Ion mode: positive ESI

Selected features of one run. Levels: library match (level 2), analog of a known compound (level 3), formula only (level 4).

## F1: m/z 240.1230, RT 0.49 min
{"mz": [55.055, 59.050, 70.065, 72.081, 83.049, 84.044, 84.081, 89.060, 100.076, 101.060, 108.044, 110.071, 118.086, 120.081, 122.060, 123.044, 124.039, 125.096, 128.032, 128.046, 136.076, 138.092, 140.035, 140.071, 152.071, 168.113, 180.066, 181.050, 194.081, 195.113, 222.112, 223.106, 223.116, 223.144, 224.092, 240.123], "intensity": [0.256, 0.071, 0.183, 0.077, 0.107, 0.065, 0.103, 0.084, 0.075, 0.609, 0.304, 0.058, 0.236, 0.077, 0.548, 0.201, 0.104, 0.102, 0.109, 0.075, 0.081, 0.088, 0.107, 0.319, 0.083, 0.060, 0.065, 0.065, 0.104, 0.083, 0.459, 0.074, 0.057, 0.111, 0.202, 1.000], "ion": ["C4H7+", "C3H7O+", "C4H8N+", "C4H10N+", "C5H7O+", "C4H6NO+", "C5H10N+", "C4H9O2+", "C5H10NO+", "C5H9O2+", "C6H6NO+", "", "C5H12NO2+", "C8H10N+", "C7H8NO+", "C7H7O2+", "C6H6NO2+", "C8H13O+", "", "", "C8H10NO+", "C8H12NO+", "C6H6NO3+", "C7H10NO2+", "C8H10NO2+ (loss of C4H8O2)", "", "C9H10NO3+ (loss of C3H8O)", "C9H9O4+ (loss of C3H9N)", "C10H12NO3+ (loss of C2H6O)", "", "C12H16NO3+ (loss of H2O)", "", "", "", "C11H14NO4+ (loss of CH4)", "precursor"]}
Result: The ion is C12H18NO4+.

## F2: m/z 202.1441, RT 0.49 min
{"mz": [69.070, 70.065, 84.044, 84.081, 86.096, 88.039, 97.028, 98.060, 98.096, 99.100, 100.076, 101.060, 109.065, 112.076, 114.055, 116.071, 116.107, 117.110, 124.076, 130.050, 132.102, 138.055, 140.071, 144.066, 144.102, 145.105, 148.061, 156.066, 156.102, 156.138, 158.118, 184.061, 184.097, 184.133, 186.149, 202.144], "intensity": [0.035, 0.043, 0.071, 0.049, 0.134, 0.142, 0.024, 0.314, 0.389, 0.027, 0.054, 0.050, 0.034, 0.044, 0.029, 0.026, 0.406, 0.026, 0.034, 0.091, 0.031, 0.033, 0.022, 0.105, 1.000, 0.099, 0.034, 0.062, 0.066, 0.146, 0.077, 0.083, 0.100, 0.104, 0.042, 0.448], "ion": ["", "C4H8N+", "C4H6NO+", "C5H10N+", "C5H12N+", "C3H6NO2+", "", "C5H8NO+", "C6H12N+", "", "C5H10NO+", "C5H9O2+", "", "C6H10NO+ (loss of C4H10O2)", "", "", "C6H14NO+ (loss of C4H6O2)", "", "", "C5H8NO3+ (loss of C5H12)", "", "", "", "C6H10NO3+ (loss of C4H10)", "C7H14NO2+ (loss of C3H6O)", "", "", "", "C8H14NO2+ (loss of C2H6O)", "C9H18NO+ (loss of CH2O2)", "C8H16NO2+ (loss of C2H4O)", "", "", "C10H18NO2+ (loss of H2O)", "", "precursor"]}
Result: C10H20NO3+; most likely C10H19NO3 as [M+H]+. No structure assigned. Likely class: Carboxylic acids and derivatives.
Possible structures for C10H19NO3 [M+H]+ (probability): CCC(C)C(NCCC(C)=O)C(=O)O (in silico), p=5%; CC(=O)CC(C)NC(C(=O)O)C(C)C, p=5%; CC(=O)CCNC(CC(C)C)C(=O)O (in silico), p=4%; other, p=86%

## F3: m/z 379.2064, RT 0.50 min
{"mz": [69.034, 70.065, 72.081, 81.034, 83.049, 84.081, 85.028, 86.096, 97.028, 99.044, 100.076, 101.060, 104.053, 111.044, 117.055, 118.086, 120.081, 127.039, 130.086, 140.071, 150.059, 150.091, 166.086, 171.065, 185.104, 196.097, 198.113, 216.123, 217.155, 234.134, 244.117, 249.159, 295.165, 296.168, 343.186, 379.208], "intensity": [0.247, 0.227, 0.268, 0.199, 0.097, 0.292, 0.152, 0.128, 0.257, 0.330, 0.544, 0.243, 0.127, 0.150, 0.186, 0.929, 0.417, 0.165, 0.140, 0.190, 0.120, 0.406, 0.345, 0.169, 0.131, 0.209, 0.161, 0.374, 0.097, 0.534, 0.280, 0.097, 0.918, 0.174, 0.172, 1.000], "ion": ["C4H5O+", "C4H8N+", "C4H10N+", "C5H5O+", "C5H7O+", "C5H10N+", "C4H5O2+", "C5H12N+", "C5H5O2+", "C5H7O2+", "C5H10NO+", "C5H9O2+", "", "C6H7O2+", "C5H9O3+", "C5H12NO2+", "C8H10N+", "C6H7O3+", "C6H12NO2+", "C7H10NO2+", "", "C9H12NO+", "C9H12NO2+", "C8H11O4+", "", "C10H14NO3+", "C10H16NO3+", "C10H18NO4+", "C10H21N2O3+", "C10H20NO5+", "C11H18NO5+", "C14H21N2O2+", "C15H23N2O4+ (loss of CH8O4)", "", "C16H27N2O6+ (loss of 2 H2O)", "precursor"]}
Result: C16H31N2O8+; most likely C16H30N2O8 as [M+H]+. No structure assigned.
Possible structures for C16H30N2O8 [M+H]+ (probability): CC(C)C(NC(=O)C(NCC(=O)C(O)C(O)C(O)CO)C(C)C)C(=O)O (in silico), p=14%; other, p=86%

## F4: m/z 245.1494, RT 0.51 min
{"mz": [55.055, 56.050, 69.070, 70.065, 72.081, 84.044, 84.081, 85.040, 86.060, 86.096, 87.044, 87.055, 98.024, 98.060, 100.076, 101.060, 104.071, 110.024, 118.086, 124.040, 132.102, 141.102, 142.032, 143.118, 145.097, 155.118, 166.086, 171.113, 181.097, 183.113, 187.108, 200.128, 200.140, 212.092, 229.118, 245.149], "intensity": [0.035, 0.015, 0.044, 0.013, 0.032, 0.014, 0.019, 0.014, 0.016, 0.138, 0.021, 0.086, 0.031, 0.021, 0.287, 0.168, 0.026, 0.030, 0.192, 0.025, 0.036, 0.127, 0.014, 0.111, 0.044, 0.024, 0.145, 0.014, 0.050, 0.027, 0.097, 0.029, 0.045, 0.164, 0.067, 1.000], "ion": ["C4H7+", "C3H6N+", "C5H9+", "C4H8N+", "C4H10N+", "C4H6NO+", "C5H10N+", "C3H5N2O+", "C4H8NO+", "C5H12N+", "C4H7O2+", "C3H7N2O+", "C4H4NO2+", "C5H8NO+", "C5H10NO+", "C5H9O2+", "C4H10NO2+", "C5H4NO2+", "C5H12NO2+", "C6H6NO2+", "C6H14NO2+", "C7H13N2O+", "", "C7H15N2O+", "C6H13N2O2+", "C8H15N2O+ (loss of C3H6O3)", "C9H12NO2+ (loss of C2H9NO2)", "C8H15N2O2+ (loss of C3H6O2)", "C9H13N2O2+ (loss of C2H8O2)", "C9H15N2O2+ (loss of C2H6O2)", "C8H15N2O3+ (loss of C3H6O)", "C10H18NO3+ (loss of CH3NO)", "", "", "C10H17N2O4+ (loss of CH4)", "precursor"]}
Result: The ion is C11H21N2O4+. Likely class: Carboxylic acids and derivatives.

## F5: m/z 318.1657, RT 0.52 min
{"mz": [70.065, 72.081, 75.055, 84.044, 84.081, 85.029, 86.096, 87.100, 101.060, 102.055, 109.029, 125.024, 126.091, 130.050, 138.092, 141.055, 142.087, 143.118, 144.102, 144.121, 148.061, 156.102, 157.050, 157.134, 160.097, 171.113, 173.092, 173.129, 174.113, 184.097, 185.129, 185.165, 197.129, 200.140, 201.124, 213.160], "intensity": [0.061, 0.130, 0.111, 0.074, 0.056, 0.050, 1.000, 0.062, 0.050, 0.081, 0.073, 0.111, 0.053, 0.099, 0.081, 0.149, 0.057, 0.627, 0.086, 0.063, 0.256, 0.086, 0.200, 0.304, 0.103, 0.085, 0.048, 0.347, 0.267, 0.068, 0.086, 0.138, 0.103, 0.117, 0.093, 0.051], "ion": ["C4H8N+", "C4H10N+", "C2H7N2O+", "C4H6NO+", "C5H10N+", "C4H5O2+", "C5H12N+", "", "C5H9O2+", "C4H8NO2+", "C6H5O2+", "C6H5O3+", "C7H12NO+", "C5H8NO3+", "C8H12NO+", "C7H9O3+", "C7H12NO2+", "C7H15N2O+", "C7H14NO2+", "", "C5H10NO4+", "C8H14NO2+", "C7H9O4+", "C8H17N2O+", "C7H14NO3+", "C8H15N2O2+", "C7H13N2O3+", "C8H17N2O2+", "C8H16NO3+", "C9H14NO3+", "C9H17N2O2+", "C10H21N2O+", "C10H17N2O2+", "C9H18N3O2+", "C9H17N2O3+", "C11H21N2O2+"]}
Result: C13H24N3O6+; most likely C13H23N3O6 as [M+H]+. No structure assigned.

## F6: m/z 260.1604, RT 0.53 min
{"mz": [69.070, 70.065, 75.055, 83.060, 84.044, 84.081, 85.048, 86.096, 87.100, 101.071, 120.081, 129.066, 130.086, 132.102, 133.105, 143.118, 144.121, 156.102, 157.134, 158.060, 169.133, 171.113, 196.061, 196.145, 197.129, 198.113, 198.132, 214.144, 216.123, 225.123, 242.066, 242.150, 243.134, 243.153, 244.138, 260.161], "intensity": [0.046, 0.031, 0.047, 0.411, 0.455, 0.066, 0.025, 0.729, 0.037, 0.085, 0.025, 0.285, 0.021, 0.288, 0.020, 0.331, 0.029, 0.024, 0.033, 0.027, 0.035, 0.053, 0.020, 0.224, 0.717, 0.024, 0.087, 0.067, 0.022, 0.034, 0.025, 1.000, 0.361, 0.144, 0.049, 0.026], "ion": ["C5H9+", "", "C2H7N2O+", "C4H7N2+", "C4H6NO+", "C5H10N+", "", "C5H12N+", "", "C4H9N2O+", "", "C5H9N2O2+", "", "C6H14NO2+", "", "C7H15N2O+", "", "", "", "", "", "C8H15N2O2+ (loss of C3H7NO2)", "", "C10H18N3O+ (loss of CH2O2 + H2O)", "C10H17N2O2+ (loss of CH5NO2)", "", "", "", "", "", "", "C11H20N3O3+ (loss of H2O)", "C11H19N2O4+ (loss of NH3)", "", "", "precursor"]}
Result: C11H22N3O4+; most likely C11H21N3O4 as [M+H]+. No structure assigned. Likely class: Carboxylic acids and derivatives.
Possible structures for C11H21N3O4 [M+H]+ (probability): Gln-Ile, CCC(C)C(NC(=O)C(N)CCC(N)=O)C(=O)O, p=10%; Gln-Leu, CC(C)CC(NC(=O)C(N)CCC(N)=O)C(=O)O, p=6%; other, p=84%

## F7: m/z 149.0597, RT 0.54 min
{"mz": [56.050, 59.050, 61.011, 79.054, 80.058, 82.014, 84.044, 85.048, 86.993, 88.039, 89.940, 91.054, 93.070, 95.049, 100.024, 102.055, 103.054, 104.053, 104.058, 105.003, 105.034, 105.070, 105.963, 107.049, 107.951, 108.052, 110.009, 121.065, 122.019, 128.019, 130.050, 130.967, 131.049, 131.054, 133.032, 149.060], "intensity": [0.079, 0.023, 0.025, 0.375, 0.025, 0.032, 0.747, 0.071, 0.020, 0.058, 0.022, 0.029, 0.082, 0.018, 0.085, 0.250, 1.000, 0.081, 0.087, 0.034, 0.078, 0.036, 0.057, 0.560, 0.018, 0.038, 0.039, 0.045, 0.030, 0.212, 0.194, 0.041, 0.122, 0.018, 0.050, 0.141], "ion": ["", "", "", "C6H7+ (loss of C3H2O2)", "", "", "", "", "", "", "", "", "C7H9+ (loss of C2O2)", "", "", "", "C8H7+ (loss of CH2O2)", "", "", "", "C7H5O+ (loss of C2H4O)", "", "", "C7H7O+ (loss of C2H2O)", "", "", "", "C8H9O+ (loss of CO)", "", "", "", "", "C9H7O+ (loss of H2O)", "", "", "precursor"]}
Result: C9H9O2+; most likely C9H8O2 as [M+H]+. No structure assigned.

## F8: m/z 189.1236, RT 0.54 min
{"mz": [69.070, 75.055, 86.096, 87.100, 126.091, 130.050, 132.102, 133.105, 143.118, 144.102, 144.121, 171.113, 172.097, 189.123], "intensity": [0.045, 0.244, 1.000, 0.062, 0.021, 0.017, 0.505, 0.037, 0.747, 0.016, 0.074, 0.012, 0.010, 0.030], "ion": ["C5H9+", "C2H7N2O+", "C5H12N+", "", "", "", "C6H14NO2+ (loss of C2H3NO)", "", "C7H15N2O+ (loss of CH2O2)", "", "", "", "", "precursor"]}
Result: C8H17N2O3+; most likely C8H16N2O3 as [M+H]+. No structure assigned.
Possible structures for C8H16N2O3 [M+H]+ (probability): Gly-Ile, CCC(C)C(NC(=O)CN)C(=O)O, p=15%; Gly-Leu, CC(C)CC(NC(=O)CN)C(=O)O, p=12%; other, p=73%

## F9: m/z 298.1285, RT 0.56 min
{"mz": [69.034, 84.081, 85.028, 87.032, 87.044, 91.054, 101.060, 108.044, 115.039, 120.081, 121.084, 126.055, 130.065, 131.058, 132.081, 144.081, 152.057, 156.081, 162.091, 166.086, 178.086, 179.082, 182.081, 195.012, 198.092, 216.102, 226.107, 234.112, 235.116, 244.097, 252.123, 262.107, 263.111, 280.118, 281.121, 298.127], "intensity": [0.053, 0.046, 0.110, 0.078, 0.040, 0.132, 0.061, 0.047, 0.051, 0.443, 0.046, 0.040, 0.106, 0.189, 0.186, 0.085, 0.112, 0.097, 0.061, 0.171, 0.038, 0.049, 0.054, 0.095, 0.102, 0.112, 0.089, 0.852, 0.130, 0.084, 0.198, 0.697, 0.115, 1.000, 0.200, 0.065], "ion": ["C4H5O+", "C5H10N+", "C4H5O2+", "", "C4H7O2+", "C7H7+", "C5H9O2+", "C6H6NO+", "C5H7O3+", "C8H10N+", "", "C6H8NO2+", "C9H8N+", "", "C9H10N+", "C10H10N+", "", "C11H10N+", "C10H12NO+", "C9H12NO2+", "", "", "C9H12NO3+", "", "C13H12NO+", "C13H14NO2+ (loss of CH6O4)", "C11H16NO4+ (loss of C3H4O2)", "C13H16NO3+ (loss of CH2O2 + H2O)", "", "C14H14NO3+ (loss of 3 H2O)", "C13H18NO4+ (loss of CH2O2)", "C14H16NO4+ (loss of 2 H2O)", "", "C14H18NO5+ (loss of H2O)", "", "precursor"]}
Result: C14H20NO6+; most likely C14H19NO6 as [M+H]+. No structure assigned. Likely class: Carboxylic acids and derivatives.
Possible structures for C14H19NO6 [M+H]+ (probability): O=C(O)C(Cc1ccccc1)NCC1(O)OCC(O)C1O, p=24%; O=C(O)C(Cc1ccccc1)NCC(=O)C(O)C(O)CO, p=19%; other, p=57%

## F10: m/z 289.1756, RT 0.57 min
{"mz": [55.055, 60.081, 70.065, 85.028, 86.096, 98.096, 100.076, 101.060, 111.044, 118.086, 120.066, 126.091, 127.095, 129.055, 143.118, 144.102, 145.105, 147.065, 154.086, 155.090, 171.113, 173.129, 185.165, 191.118, 201.124, 213.076, 231.086, 272.161, 289.176], "intensity": [0.018, 0.018, 0.014, 0.076, 0.071, 0.076, 0.012, 0.077, 0.030, 0.012, 0.017, 0.433, 0.036, 0.031, 0.086, 1.000, 0.080, 0.010, 0.535, 0.047, 0.017, 0.078, 0.010, 0.015, 0.016, 0.016, 0.029, 0.012, 0.293], "ion": ["", "", "", "C4H5O2+", "C5H12N+", "C6H12N+", "", "C5H9O2+", "", "", "", "C7H12NO+", "", "", "C7H15N2O+", "C7H14NO2+", "", "", "C8H12NO2+", "", "", "C8H17N2O2+", "", "", "", "", "", "", "precursor"]}
Result: C13H25N2O5+; most likely C13H24N2O5 as [M+H]+. No structure assigned. Likely class: Carboxylic acids and derivatives.

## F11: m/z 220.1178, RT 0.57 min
{"mz": [57.070, 59.050, 60.045, 67.055, 69.070, 70.029, 72.045, 73.029, 85.065, 86.096, 87.080, 90.055, 91.058, 95.049, 95.060, 98.024, 100.039, 103.075, 111.044, 113.060, 116.034, 124.076, 132.102, 142.086, 144.102, 156.102, 160.097, 166.086, 173.129, 174.113, 176.118, 184.097, 185.100, 202.108, 203.111, 220.118], "intensity": [0.026, 0.028, 0.075, 0.024, 0.036, 0.016, 0.099, 0.025, 0.081, 0.061, 0.020, 1.000, 0.039, 0.041, 0.016, 0.068, 0.016, 0.073, 0.013, 0.028, 0.159, 0.106, 0.059, 0.059, 0.017, 0.018, 0.016, 0.032, 0.033, 0.033, 0.018, 0.213, 0.021, 0.300, 0.033, 0.358], "ion": ["C4H9+", "C3H7O+", "", "C5H7+", "C5H9+", "C3H4NO+", "C3H6NO+", "C3H5O2+", "C5H9O+", "C5H12N+", "C5H11O+", "C3H8NO2+", "", "C6H7O+", "", "C4H4NO2+", "C4H6NO2+", "C5H11O2+ (piece *C(O)C(C)(C)CO)", "", "C6H9O2+", "C4H6NO3+ (piece *C(=O)NCCC(=O)O)", "C7H10NO+ (loss of C2H8O4)", "", "C7H12NO2+ (loss of C2H6O3)", "", "C8H14NO2+ (loss of CH2O2 + H2O)", "C7H14NO3+ (piece *CNC(=O)C(O)C(C)(C)CO)", "C9H12NO2+ (loss of 3 H2O)", "", "C8H16NO3+ (loss of CH2O2)", "", "C9H14NO3+ (loss of 2 H2O)", "", "C9H16NO4+ (loss of H2O)", "", "precursor"]}
Result: Level 2: pantothenic acid | C9H17NO5 | [M+H]+ | CC(C)(CO)C(O)C(=O)NCCC(=O)O

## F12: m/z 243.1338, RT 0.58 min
{"mz": [55.055, 56.050, 69.070, 70.065, 72.081, 81.034, 83.049, 83.060, 84.044, 84.081, 86.060, 86.096, 87.100, 99.044, 100.076, 100.112, 101.060, 116.071, 118.086, 121.065, 127.050, 129.066, 129.102, 132.102, 136.076, 142.050, 180.102, 181.097, 183.113, 197.129, 198.132, 224.089, 226.107, 226.144, 227.103, 243.134], "intensity": [0.033, 0.036, 0.071, 0.097, 0.074, 0.058, 0.030, 0.043, 0.760, 0.079, 0.049, 1.000, 0.054, 0.044, 0.145, 0.068, 0.069, 0.061, 0.070, 0.049, 0.102, 0.327, 0.069, 0.404, 0.031, 0.049, 0.032, 0.034, 0.053, 0.771, 0.094, 0.031, 0.036, 0.035, 0.040, 0.632], "ion": ["C4H7+", "C3H6N+", "C5H9+", "C4H8N+", "C4H10N+", "", "", "", "C4H6NO+", "C5H10N+", "", "C5H12N+", "", "", "C5H10NO+", "C6H14N+", "", "C5H10NO2+", "C5H12NO2+", "", "", "C5H9N2O2+", "", "C6H14NO2+", "", "", "", "", "C9H15N2O2+ (loss of C2H4O2)", "C10H17N2O2+ (loss of CH2O2)", "", "", "", "", "", "precursor"]}
Result: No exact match. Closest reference: Pyroglutamylvaline, CC(C)C(NC(=O)C1CCC(=O)N1)C(=O)O ([M+H]+ 229.1183), shifted by +14.0157 (+CH2). Formula C11H18N2O4, [M+H]+. The link is tentative. Co-elutes with F6, which gives this ion as a fragment: possibly formed in the source.

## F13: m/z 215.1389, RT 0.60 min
{"mz": [55.055, 70.065, 72.081, 73.084, 84.044, 84.081, 84.960, 86.096, 91.888, 93.070, 95.049, 97.028, 98.060, 107.085, 109.028, 109.065, 116.071, 117.074, 123.044, 124.076, 125.096, 128.071, 141.055, 151.039, 152.070, 155.070, 169.050, 169.133, 170.081, 179.107, 181.086, 189.069, 196.097, 197.101, 198.076, 215.139], "intensity": [0.039, 0.199, 0.533, 0.024, 0.038, 0.044, 0.023, 0.041, 0.027, 0.024, 0.053, 0.029, 0.027, 0.035, 0.024, 0.036, 1.000, 0.044, 0.029, 0.028, 0.024, 0.053, 0.022, 0.031, 0.031, 0.043, 0.059, 0.037, 0.040, 0.027, 0.023, 0.024, 0.080, 0.029, 0.053, 0.139], "ion": ["C4H7+", "C4H8N+", "C4H10N+", "", "", "C5H10N+", "", "C5H12N+", "", "", "", "", "", "", "", "", "C5H10NO2+ (loss of C5H9NO)", "", "", "", "", "", "", "", "", "", "", "", "C8H12NO3+ (loss of C2H7N)", "", "", "", "", "", "", "precursor"]}
Result: Formula C10H18N2O3, ion [M+H]+. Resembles Valylproline (CC(C)C(N)C(=O)N1CCCC1C(=O)O) but not peak for peak; possibly an isomer. Belongs to Organic acids and derivatives / Carboxylic acids and derivatives.

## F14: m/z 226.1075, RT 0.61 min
{"mz": [55.055, 59.050, 70.065, 83.049, 84.044, 84.081, 87.044, 89.060, 101.060, 103.039, 113.964, 116.071, 125.071, 126.055, 136.076, 150.091, 163.096, 163.940, 164.107, 167.070, 178.087, 180.066, 180.102, 181.050, 181.097, 182.118, 190.098, 196.097, 208.061, 208.097, 208.108, 209.092, 209.102, 209.128, 210.113, 226.107], "intensity": [0.171, 0.073, 0.389, 0.111, 0.381, 0.103, 0.160, 0.078, 0.294, 0.142, 0.074, 0.798, 0.145, 0.549, 0.086, 0.087, 0.151, 0.056, 0.070, 0.057, 0.051, 0.103, 0.050, 0.067, 0.182, 0.095, 0.059, 0.237, 0.057, 0.071, 0.199, 0.299, 0.057, 0.048, 0.103, 1.000], "ion": ["C4H7+", "C3H7O+", "C4H8N+", "C5H7O+", "C4H6NO+", "C5H10N+", "C4H7O2+", "C4H9O2+", "C5H9O2+", "C4H7O3+", "", "C5H10NO2+", "", "C6H8NO2+", "C8H10NO+ (loss of C3H6O3)", "C9H12NO+ (loss of C2H4O3)", "", "", "C10H14NO+ (loss of CH2O3)", "C9H11O3+ (loss of C2H5NO)", "C10H12NO2+ (loss of CH4O2)", "C9H10NO3+ (loss of C2H6O)", "C10H14NO2+ (loss of CH2O2)", "C9H9O4+ (loss of C2H7N)", "", "C10H16NO2+ (loss of CO2)", "", "C10H14NO3+ (loss of CH2O)", "", "C11H14NO3+ (loss of H2O)", "", "", "", "", "", "precursor"]}
Result: C11H16NO4+; most likely C11H15NO4 as [M+H]+. No structure assigned.

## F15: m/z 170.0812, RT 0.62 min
{"mz": [70.065, 72.045, 72.081, 81.070, 84.081, 86.096, 89.071, 89.940, 95.013, 95.049, 96.016, 96.081, 97.065, 100.112, 107.950, 109.065, 111.044, 111.081, 114.091, 123.081, 124.039, 124.076, 125.043, 125.060, 126.092, 129.102, 130.967, 139.039, 142.086, 143.118, 148.977, 152.034, 152.070, 153.055, 153.091, 170.081], "intensity": [0.207, 0.036, 0.028, 0.067, 0.048, 0.139, 0.062, 0.027, 1.000, 0.050, 0.065, 0.082, 0.034, 0.309, 0.028, 0.067, 0.059, 0.082, 0.057, 0.040, 0.432, 0.305, 0.033, 0.059, 0.030, 0.299, 0.113, 0.038, 0.162, 0.029, 0.127, 0.043, 0.059, 0.058, 0.054, 0.585], "ion": ["C4H8N+", "", "", "C6H9+ (loss of C2H3NO3)", "C5H10N+ (loss of C3H2O3)", "C5H12N+ (loss of C3O3)", "", "", "C5H3O2+ (loss of C3H9NO)", "C6H7O+ (loss of C2H5NO2)", "", "C6H10N+ (loss of C2H2O3)", "", "", "", "C7H9O+ (loss of CH3NO2)", "C6H7O2+ (loss of C2H5NO)", "C7H11O+ (loss of CHNO2)", "C6H12NO+ (loss of C2O2)", "", "C6H6NO2+ (loss of C2H6O)", "C7H10NO+ (loss of CH2O2)", "", "C7H9O2+ (loss of CH3NO)", "", "", "", "", "C7H12NO2+ (loss of CO)", "", "", "", "C8H10NO2+ (loss of H2O)", "C8H9O3+ (loss of NH3)", "", "precursor"]}
Result: The ion is C8H12NO3+. May be an in-source fragment.

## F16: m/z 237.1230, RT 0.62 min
{"mz": [55.055, 70.065, 72.081, 84.081, 86.096, 87.044, 89.060, 100.076, 101.060, 105.034, 109.076, 111.044, 112.076, 120.081, 121.076, 121.084, 129.016, 130.086, 132.081, 137.060, 137.108, 139.087, 149.107, 155.106, 160.076, 163.075, 174.092, 178.086, 182.081, 192.102, 213.923, 219.113, 220.096, 220.134, 220.144, 237.122], "intensity": [0.029, 0.015, 0.030, 0.028, 0.022, 0.035, 0.028, 0.019, 0.077, 0.019, 0.050, 0.023, 0.016, 1.000, 0.024, 0.084, 0.023, 0.039, 0.023, 0.016, 0.075, 0.045, 0.019, 0.018, 0.014, 0.018, 0.022, 0.016, 0.095, 0.043, 0.028, 0.018, 0.020, 0.021, 0.133, 0.075], "ion": ["", "", "", "", "", "", "", "", "C5H9O2+", "", "C6H9N2+", "", "", "C8H10N+", "", "", "", "", "", "", "C8H13N2+", "C7H11N2O+ (loss of C5H6O2)", "", "", "", "", "", "", "C9H12NO3+ (loss of C3H5N)", "C11H14NO2+ (loss of CH3NO)", "", "", "", "", "", "precursor"]}
Result: The ion is C12H17N2O3+.

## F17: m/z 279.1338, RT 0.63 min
{"mz": [55.055, 70.065, 72.081, 84.045, 84.081, 85.029, 91.054, 101.060, 107.049, 114.055, 116.071, 117.074, 118.086, 119.049, 120.081, 121.065, 123.044, 129.066, 130.050, 132.066, 136.076, 137.079, 144.066, 147.044, 147.076, 149.023, 152.071, 162.091, 215.139, 234.112, 261.123, 262.107, 279.134], "intensity": [0.011, 0.116, 0.088, 0.019, 0.018, 0.010, 0.027, 0.015, 0.037, 0.028, 0.759, 0.048, 0.013, 0.044, 0.047, 0.019, 0.026, 0.020, 0.133, 0.013, 1.000, 0.075, 0.013, 0.029, 0.021, 0.021, 0.024, 0.011, 0.018, 0.017, 0.030, 0.027, 0.157], "ion": ["", "C4H8N+ pyrrolinium (proline/pyrrolidine immonium)", "C4H10N+", "C4H6NO+", "C5H10N+", "C4H5O2+", "C7H7+ benzyl/tropylium", "", "", "C5H8NO2+ (piece *N1CCCC1C(=O)O)", "C5H10NO2+ (piece *N1CCCC1C(=O)O)", "", "", "C8H7O+", "C8H10N+ phenylalanine immonium", "C8H9O+", "", "", "", "", "C8H10NO+ tyrosine immonium", "", "", "C9H7O2+", "", "C8H5O3+", "", "", "", "C13H16NO3+ (loss of CH3NO)", "", "C14H16NO4+ (loss of NH3)", "precursor"]}
Result: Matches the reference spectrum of tyrosyl-proline. Formula C14H18N2O4, ion [M+H]+, structure NC(Cc1ccc(O)cc1)C(=O)N1CCCC1C(=O)O.

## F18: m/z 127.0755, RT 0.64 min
{"mz": [55.018, 55.055, 57.034, 67.055, 67.935, 68.982, 69.034, 71.049, 79.054, 80.050, 81.034, 81.070, 82.014, 82.065, 82.073, 83.049, 84.045, 84.081, 84.960, 85.028, 85.065, 85.945, 85.963, 86.060, 86.993, 100.024, 100.039, 100.076, 105.003, 108.044, 109.029, 109.065, 110.009, 110.060, 111.044, 127.076], "intensity": [0.068, 0.074, 0.147, 0.061, 0.078, 0.071, 0.053, 0.135, 0.146, 0.040, 0.224, 0.677, 0.093, 0.332, 0.060, 0.158, 0.120, 0.061, 0.237, 1.000, 0.157, 0.044, 0.049, 0.052, 0.116, 0.277, 0.059, 0.102, 0.223, 0.046, 0.173, 0.178, 0.077, 0.082, 0.041, 0.420], "ion": ["C3H3O+ (loss of C4H8O)", "C4H7+ (loss of C3H4O2)", "C3H5O+ (loss of C4H6O)", "C5H7+ (loss of C2H4O2)", "", "", "C4H5O+ (loss of C3H6O)", "C4H7O+ (loss of C3H4O)", "C6H7+ (loss of CH4O2)", "", "C5H5O+ (loss of C2H6O)", "C6H9+ (loss of CH2O2)", "", "", "", "C5H7O+ (loss of C2H4O)", "", "", "", "C4H5O2+ (loss of C3H6)", "C5H9O+ (loss of C2H2O)", "", "", "", "", "", "", "", "", "", "", "C7H9O+ (loss of H2O)", "", "", "C6H7O2+ (loss of CH4)", "precursor"]}
Result: The ion is C7H11O2+.
